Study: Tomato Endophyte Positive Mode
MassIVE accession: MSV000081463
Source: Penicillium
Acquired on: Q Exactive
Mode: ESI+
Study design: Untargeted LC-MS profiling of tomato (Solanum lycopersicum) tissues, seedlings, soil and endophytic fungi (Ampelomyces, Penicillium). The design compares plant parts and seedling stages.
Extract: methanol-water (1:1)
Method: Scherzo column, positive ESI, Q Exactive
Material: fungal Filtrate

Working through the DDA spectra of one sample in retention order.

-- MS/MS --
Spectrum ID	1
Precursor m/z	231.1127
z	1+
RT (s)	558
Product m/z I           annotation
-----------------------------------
231.1132    11          C13H15N2O2+ precursor
186.0914    26          C12H12NO+ (loss of CH3NO)
120.0808    100         C8H10N+ (loss of C5H5NO2)
119.0732    3
103.0542    3
91.0542     3
84.0445     31          C4H6NO+ (loss of C9H9NO)
Interpretation: Ion formula C13H15N2O2+; adduct and structure open. Estimated probability 1.00.

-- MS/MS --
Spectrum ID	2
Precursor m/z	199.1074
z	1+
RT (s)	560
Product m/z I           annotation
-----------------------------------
199.1081    9           C9H15N2O3+ precursor
181.0975    2
153.1023    100         C8H13N2O+ (loss of CH2O2)
111.0553    20          C5H7N2O+ (loss of C4H8O2)
97.0397     30          C4H5N2O+ (loss of C5H10O2)
85.0398     47          C3H5N2O+ (loss of C6H10O2)
84.0446     3
74.0967     4
Interpretation: Likely formula C9H14N2O3 ([M+H]+, ion C9H15N2O3+). Likely class: Carboxylic acids and derivatives. Estimated probability 0.97.
Candidates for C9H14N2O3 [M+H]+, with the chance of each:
- 2-[(2-isocyanoacetyl)amino]-4-methylpentanoic acid, [C-]#[N+]CC(=O)NC(CC(C)C)C(=O)O 0.25
- 4-methyl-2-(2-oxo-1H-imidazol-3-yl)pentanoic acid, CC(C)CC(C(=O)O)n1cc[nH]c1=O 0.07
- not listed 0.68

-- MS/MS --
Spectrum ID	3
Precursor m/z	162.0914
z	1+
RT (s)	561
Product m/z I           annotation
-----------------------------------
162.0913    17          C10H12NO+ precursor
144.0808    100         C10H10N+ (loss of H2O)
143.0730    3
120.0808    18          C8H10N+ (loss of C2H2O)
117.0699    5           C9H9+ (loss of CH3NO)
116.0330    8
Interpretation: Likely formula C10H11NO ([M+H]+, ion C10H12NO+). Estimated probability 0.96.
Candidates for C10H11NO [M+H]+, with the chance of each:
- Indole-3-ethanol, OCCc1c[nH]c2ccccc12 0.31
- 2-(2H-isoindol-5-yl)ethanol, OCCc1ccc2c[nH]cc2c1 0.03
- not listed 0.66

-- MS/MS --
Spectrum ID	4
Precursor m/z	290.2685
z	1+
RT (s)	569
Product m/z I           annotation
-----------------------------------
290.2686    100         C16H36NO3+ precursor
272.2580    2           C16H34NO2+ (loss of H2O)
242.2479    39          C15H32NO+ (loss of CH4O2)
169.0860    3
122.0811    6           C4H12NO3+ (loss of C12H24)
118.0863    5           C5H12NO2+ (loss of C11H24O)
109.0648    1
88.0758     21          C4H10NO+
86.0600     1
85.1012     1
74.0603     7           C3H8NO+
71.0858     2           C5H11+
Interpretation: Ion formula C16H36NO3+; adduct and structure open. Estimated probability 0.99.

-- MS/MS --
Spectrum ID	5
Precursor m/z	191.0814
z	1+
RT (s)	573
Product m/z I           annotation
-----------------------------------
191.0816    69          C10H11N2O2+ precursor
174.0553    10          C10H8NO2+ (loss of NH3)
173.1322    2
173.0711    2
167.9774    3
163.0866    20          C9H11N2O+ (loss of CO)
149.0710    38          C8H9N2O+ (loss of C2H2O)
146.0886    8
146.0601    62          C9H8NO+ (loss of CH3NO)
145.1011    3
145.0760    3
139.9822    3
134.0599    6           C8H8NO+ (loss of C2H3NO)
126.0910    3
120.0808    16          C8H10N+ (loss of C2HNO2)
119.0494    5           C8H7O+ (loss of C2H4N2O)
118.0651    69          C8H8N+ (loss of C2H3NO2)
116.9661    2
113.0346    38          C4H5N2O2+ (loss of C6H6)
107.0854    2
106.0652    28          C7H8N+ (loss of C3H3NO2)
105.0335    5           C7H5O+ (loss of C3H6N2O)
104.0495    31          C7H6N+ (loss of C3H5NO2)
103.0542    11          C8H7+ (loss of C2H4N2O2)
91.0543     43          C7H7+ (loss of C3H4N2O2)
85.0398     40          C3H5N2O+ (loss of C7H6O)
79.0545     3
73.0399     100         C2H5N2O+ (loss of C8H6O)
Interpretation: Likely formula C10H10N2O2 ([M+H]+, ion C10H11N2O2+). Estimated probability 0.99.

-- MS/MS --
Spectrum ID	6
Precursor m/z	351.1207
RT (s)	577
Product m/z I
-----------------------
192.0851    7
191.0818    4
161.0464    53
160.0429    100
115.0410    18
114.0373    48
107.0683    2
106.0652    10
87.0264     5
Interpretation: Unassigned.

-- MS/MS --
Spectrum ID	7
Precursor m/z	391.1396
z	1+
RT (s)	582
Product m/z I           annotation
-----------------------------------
332.1026    2
304.1074    100         C18H14N3O2+ (loss of C3H5NO2)
217.0609    60          C11H9N2O3+ (loss of C10H10N2O)
189.0658    34          C10H9N2O2+
171.0552    7           C10H7N2O+
149.0234    11          C8H5O3+
148.0758    3
143.0604    54          C9H7N2+
116.0494    12          C8H6N+
106.0651    3
91.0542     4           C7H7+
Interpretation: Likely formula C21H18N4O4 ([M+H]+, ion C21H19N4O4+). Estimated probability 0.95.

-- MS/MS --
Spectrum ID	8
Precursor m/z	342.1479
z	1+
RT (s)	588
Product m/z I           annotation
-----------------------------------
342.1486    36          C15H24N3O4S+ precursor
325.1213    100         C15H21N2O4S+ (loss of NH3)
324.1364    4
299.1416    4
296.1423    19          C14H22N3O2S+ (loss of CH2O2)
279.1155    13          C14H19N2O2S+ (loss of CH5NO2)
199.0901    4           C9H15N2OS+ (loss of C6H9NO3)
183.0587    99          C8H11N2OS+ (loss of C7H13NO3)
172.0781    7           C8H14NOS+ (loss of C7H10N2O3)
166.0323    3
160.0430    8           C6H10NO2S+ (loss of C9H14N2O2)
140.0528    15          C7H10NS+
125.0710    4
114.0371    8           C5H8NS+
108.0443    7           C6H6NO+
106.0650    7           C7H8N+
98.0601     13          C5H8NO+
87.0265     3
86.0965     7           C5H12N+
86.0059     10          C3H4NS+
Interpretation: Likely formula C15H23N3O4S ([M+H]+, ion C15H24N3O4S+). Estimated probability 0.97.

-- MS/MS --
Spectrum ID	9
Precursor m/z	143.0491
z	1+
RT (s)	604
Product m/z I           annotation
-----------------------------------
143.0493    67          C10H7O+ precursor
128.0621    7
125.0235    5
120.9650    3
120.0237    6
119.9676    4
118.9675    11
116.9719    6
115.0543    100         C9H7+ (loss of CO)
101.0709    2
97.0284     5
97.0076     3
88.0232     42
84.9596     3
79.0181     67          C5H3O+ (loss of C5H4)
72.9375     2
70.0128     9
Interpretation: Ion formula C10H7O+; adduct and structure open. Estimated probability 0.94.

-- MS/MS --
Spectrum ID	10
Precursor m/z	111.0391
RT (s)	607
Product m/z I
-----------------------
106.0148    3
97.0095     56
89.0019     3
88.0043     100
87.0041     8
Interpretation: Not annotated.

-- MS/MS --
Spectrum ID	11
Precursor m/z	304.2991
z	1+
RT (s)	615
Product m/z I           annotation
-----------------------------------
304.2991    100         C21H38N+ precursor
212.2373    25          C14H30N+ (loss of C7H8)
133.0650    2
91.0542     65          C7H7+
Interpretation: Ion formula C21H38N+; adduct and structure open. Estimated probability 1.00.

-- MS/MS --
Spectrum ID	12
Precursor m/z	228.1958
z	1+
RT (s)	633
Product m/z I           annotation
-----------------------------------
228.1963    9           C13H26NO2+ precursor
211.1693    6           C13H23O2+ (loss of NH3)
210.1852    5           C13H24NO+ (loss of H2O)
193.1587    21          C13H21O+ (loss of H2O + NH3)
182.0966    5
175.1482    50          C13H19+ (loss of 2 H2O + NH3)
151.1481    8           C11H19+ (loss of C2H7NO2)
149.1324    5           C11H17+ (loss of C2H9NO2)
147.1168    10          C11H15+ (loss of C2H11NO2)
137.0961    5
133.1012    18          C10H13+ (loss of C3H13NO2)
123.1167    7           C9H15+ (loss of C4H11NO2)
123.0805    4           C8H11O+ (loss of C5H15NO)
121.1011    5           C9H13+ (loss of C4H13NO2)
119.0855    15          C9H11+ (loss of C4H15NO2)
111.0805    7           C7H11O+ (loss of C6H15NO)
109.1012    58          C8H13+ (loss of C5H13NO2)
107.0855    7           C8H11+ (loss of C5H15NO2)
105.0699    8           C8H9+ (loss of C5H17NO2)
97.1012     21          C7H13+ (loss of C6H13NO2)
97.0649     8           C6H9O+ (loss of C7H17NO)
95.0855     100         C7H11+ (loss of C6H15NO2)
93.0699     12          C7H9+ (loss of C6H17NO2)
91.0543     8           C7H7+ (loss of C6H19NO2)
85.0649     5           C5H9O+ (loss of C8H17NO)
83.0856     33          C6H11+ (loss of C7H15NO2)
81.0700     49          C6H9+ (loss of C7H17NO2)
79.0544     8           C6H7+ (loss of C7H19NO2)
Interpretation: Ion formula C13H26NO2+; adduct and structure open. Estimated probability 1.00.

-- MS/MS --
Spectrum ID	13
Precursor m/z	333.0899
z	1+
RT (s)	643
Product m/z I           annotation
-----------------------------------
333.0902    66          C16H17N2O4S+ precursor
289.0997    9           C15H17N2O2S+ (loss of CO2)
287.0839    24          C15H15N2O2S+ (loss of CH2O2)
259.0710    86          C13H11N2O4+ (loss of C3H6S)
241.0604    23          C13H9N2O3+ (loss of C3H8OS)
218.0275    13          C11H8NO2S+ (loss of C5H9NO2)
215.0821    13          C12H11N2O2+ (loss of C4H6O2S)
213.0659    61          C12H9N2O2+ (loss of C4H8O2S)
201.0659    84          C11H9N2O2+ (loss of C5H8O2S)
185.0708    33          C11H9N2O+ (loss of C5H8O3S)
173.0710    100         C10H9N2O+ (loss of C6H8O3S)
169.0758    11          C11H9N2+ (loss of C5H8O4S)
160.0428    13          C6H10NO2S+ (loss of C10H7NO2)
158.0602    22          C10H8NO+ (loss of C6H9NO3S)
157.0761    30          C10H9N2+ (loss of C6H8O4S)
146.0601    62          C9H8NO+ (loss of C7H9NO3S)
145.0760    20          C9H9N2+ (loss of C7H8O4S)
133.0318    14          C5H9O2S+
130.0651    26          C9H8N+
118.0651    49          C8H8N+
116.0706    11          C5H10NO2+
115.0212    20          C5H7OS+
114.0372    20          C5H8NS+
105.0368    8           C4H9OS+
91.0542     55          C7H7+
87.0263     96          C4H7S+
75.0265     39          C3H7S+
70.0655     15          C4H8N+
Interpretation: Tentative composition C16H17N2O4S+. Possibly formed in the source. Estimated probability 0.69.

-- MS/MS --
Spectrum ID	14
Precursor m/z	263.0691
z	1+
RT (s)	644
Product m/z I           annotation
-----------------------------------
263.0690    24          C9H15N2O5S+ precursor
246.0429    6           C9H12NO5S+ (loss of NH3)
245.0589    36          C9H13N2O4S+ (loss of H2O)
219.0799    6           C8H15N2O3S+ (loss of CO2)
218.0484    6           C8H12NO4S+ (loss of CH3NO)
217.0643    27          C8H13N2O3S+ (loss of CH2O2)
200.0375    9           C8H10NO3S+ (loss of CH5NO2)
199.0535    9           C8H11N2O2S+ (loss of CH2O2 + H2O)
191.0848    5           C7H15N2O2S+ (loss of C2O3)
189.0692    26          C7H13N2O2S+ (loss of C2H2O3)
184.0425    5           C8H10NO2S+ (loss of CH5NO3)
174.0584    52          C7H12NO2S+ (loss of C2H3NO3)
173.0742    5           C7H13N2OS+ (loss of C2H2O4)
172.0428    9           C7H10NO2S+ (loss of C2H5NO3)
160.0427    65          C6H10NO2S+ (loss of C3H5NO3)
156.0478    24          C7H10NOS+ (loss of C2H5NO4)
146.0634    9           C6H12NOS+ (loss of C3H3NO4)
143.0638    4           C6H11N2S+ (loss of C3H4O5)
128.0528    100         C6H10NS+ (loss of C3H5NO5)
126.0372    5           C6H8NS+ (loss of C3H7NO5)
114.0372    25          C5H8NS+ (loss of C4H7NO5)
100.0393    22          C4H6NO2+ (loss of C5H9NO3S)
98.0601     4           C5H8NO+ (loss of C4H7NO4S)
95.0729     4
87.0554     5           C3H7N2O+ (loss of C6H8O4S)
87.0264     12          C4H7S+ (loss of C5H8N2O5)
86.0061     4
70.0654     7           C4H8N+ (loss of C5H7NO5S)
Interpretation: Likely formula C9H14N2O5S ([M+H]+, ion C9H15N2O5S+). Estimated probability 0.94.
Candidates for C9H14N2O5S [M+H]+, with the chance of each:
- Penicilloic acid, CC1(C)SC(C(NC=O)C(=O)O)NC1C(=O)O 0.41
- not listed 0.59

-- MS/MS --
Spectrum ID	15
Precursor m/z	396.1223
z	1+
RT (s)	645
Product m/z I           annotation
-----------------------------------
361.0851    5           C17H17N2O5S+ (loss of H2O + NH3)
324.1370    2
307.1106    7           C15H19N2O3S+ (loss of C2H3NO3)
263.0688    5
245.0590    43          C9H13N2O4S+ (loss of C8H9NO2)
199.0536    11
189.0692    12
174.0583    3
164.0704    2
160.0428    32          C6H10NO2S+
144.0656    3
128.0529    3
126.0550    2
114.0372    15          C5H8NS+
106.0651    100         C7H8N+
91.0542     3
79.0544     6           C6H7+
70.0655     2
Interpretation: Likely formula C17H21N3O6S ([M+H]+, ion C17H22N3O6S+). Estimated probability 0.99.
Candidates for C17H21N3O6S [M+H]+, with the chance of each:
- CC1(C)SC(C(NC(=O)C(N)c2ccccc2)C(=O)O)N(C=O)C1C(=O)O 0.20
- CC1(C)SC(C(NC(=O)C(NC=O)c2ccccc2)C(=O)O)NC1C(=O)O (in silico) 0.06
- not listed 0.74

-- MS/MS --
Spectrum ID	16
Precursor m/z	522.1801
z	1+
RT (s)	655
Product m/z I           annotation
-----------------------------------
522.1802    10          C26H28N5O5S+ precursor
447.3469    3
337.2732    9
332.1026    5
331.1185    13          C19H15N4O2+ (loss of C7H13NO3S)
304.1074    100
303.1235    3
217.0609    87
191.0848    45
189.0658    49          C10H9N2O2+
174.0583    98          C7H12NO2S+
171.0553    9
160.0429    3
157.0760    3
146.0634    7           C6H12NOS+
145.0792    2
143.0604    58          C9H7N2+
128.0528    58          C6H10NS+
116.0494    8           C8H6N+
106.0651    10          C7H8N+
102.0372    3
100.0392    14          C4H6NO2+
95.0855     2
81.0701     2
Interpretation: Likely formula C26H27N5O5S ([M+H]+, ion C26H28N5O5S+). Estimated probability 0.91.

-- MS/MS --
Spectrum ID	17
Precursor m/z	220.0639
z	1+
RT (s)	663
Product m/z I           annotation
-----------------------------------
220.0639    25          C8H14NO4S+ precursor
174.0584    94          C7H12NO2S+ (loss of CH2O2)
146.0448    27          C5H8NO4+ (loss of C3H6S)
133.0318    19          C5H9O2S+ (loss of C3H5NO2)
128.0528    15          C6H10NS+ (loss of C2H4O4)
116.0705    2
115.0212    19          C5H7OS+ (loss of C3H7NO3)
105.0369    6           C4H9OS+ (loss of C4H5NO3)
100.0393    30          C4H6NO2+ (loss of C4H8O2S)
89.0421     4
88.0393     100         C3H6NO2+ (loss of C5H8O2S)
87.0264     73          C4H7S+ (loss of C4H7NO4)
85.0107     2
75.0265     9           C3H7S+ (loss of C5H7NO4)
72.0447     2
70.0655     3
Interpretation: Likely formula C8H13NO4S ([M+H]+, ion C8H14NO4S+). Estimated probability 0.96.
Candidates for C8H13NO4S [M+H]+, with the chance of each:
- 2,5,5-trimethyl-1,3-thiazolidine-2,4-dicarboxylic acid, CC1(C(=O)O)NC(C(=O)O)C(C)(C)S1 0.45
- CC1(C)SC(CC(=O)O)NC1C(=O)O 0.06
- not listed 0.49

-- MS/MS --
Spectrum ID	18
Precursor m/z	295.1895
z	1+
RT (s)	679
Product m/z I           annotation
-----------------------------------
295.1889    36          C17H27O4+ precursor
277.2159    17
239.1273    20          C13H19O4+ (loss of C4H8)
237.1098    26
221.1173    100         C13H17O3+ (loss of C4H10O)
207.0999    21
203.1070    14
193.1225    31          C12H17O2+ (loss of C5H10O2)
179.1063    14          C11H15O2+ (loss of C6H12O2)
175.1117    42          C12H15O+ (loss of C5H12O3)
165.0543    14          C9H9O3+ (loss of C8H18O)
161.0965    16          C11H13O+ (loss of C6H14O3)
139.1119    28          C9H15O+ (loss of C8H12O3)
137.0961    14          C9H13O+ (loss of C8H14O3)
137.0600    19          C8H9O2+ (loss of C9H18O2)
133.1012    27          C10H13+ (loss of C7H14O4)
133.0648    37          C9H9O+ (loss of C8H18O3)
123.0807    28          C8H11O+ (loss of C9H16O3)
123.0413    22
121.1013    20          C9H13+ (loss of C8H14O4)
109.1012    27          C8H13+ (loss of C9H14O4)
105.0338    17          C7H5O+ (loss of C10H22O3)
101.0233    49          C4H5O3+ (loss of C13H22O)
95.0855     20          C7H11+
85.0285     89          C4H5O2+
83.0857     17          C6H11+
81.0701     18          C6H9+
73.0288     13          C3H5O2+
Interpretation: Ion formula C17H27O4+; adduct and structure open. Estimated probability 0.99.

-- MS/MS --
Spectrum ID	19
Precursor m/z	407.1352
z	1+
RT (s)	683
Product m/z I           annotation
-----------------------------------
407.1292    4
332.1026    6           C19H14N3O3+ (loss of C2H5NO2)
304.1075    100         C18H14N3O2+ (loss of C3H5NO3)
217.0609    53          C11H9N2O3+ (loss of C10H10N2O2)
189.0659    36          C10H9N2O2+
171.0552    8           C10H7N2O+
164.0706    4           C9H10NO2+
143.0604    54          C9H7N2+
118.0652    4
116.0494    12          C8H6N+
106.0651    3
91.0542     3
Interpretation: Likely formula C21H18N4O5 ([M+H]+, ion C21H19N4O5+). Estimated probability 0.95.

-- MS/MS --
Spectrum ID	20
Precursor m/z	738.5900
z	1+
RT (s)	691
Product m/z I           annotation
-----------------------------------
576.5344    4
560.5423    6
558.5255    21          C37H68NO2+ (loss of C6H12O6)
396.3455    6
300.2885    8
294.2792    7           C19H36NO+
276.2683    100         C19H34N+
259.2420    16          C19H31+
147.1171    8           C11H15+
135.1170    6           C10H15+
133.1010    8           C10H13+
122.0958    5           C8H12N+
121.1011    4           C9H13+
119.0855    7           C9H11+
108.0809    11          C7H10N+
107.0857    8           C8H11+
106.0652    8           C7H8N+
105.0698    10          C8H9+
97.1013     6           C7H13+
96.0808     11          C6H10N+
95.0856     9           C7H11+
94.0652     8           C6H8N+
93.0699     7           C7H9+
91.0543     5           C7H7+
85.0285     4
83.0856     6           C6H11+
81.0701     8           C6H9+
79.0544     10          C6H7+
Interpretation: Likely formula C43H79NO8 ([M+H]+, ion C43H80NO8+). Estimated probability 0.95.
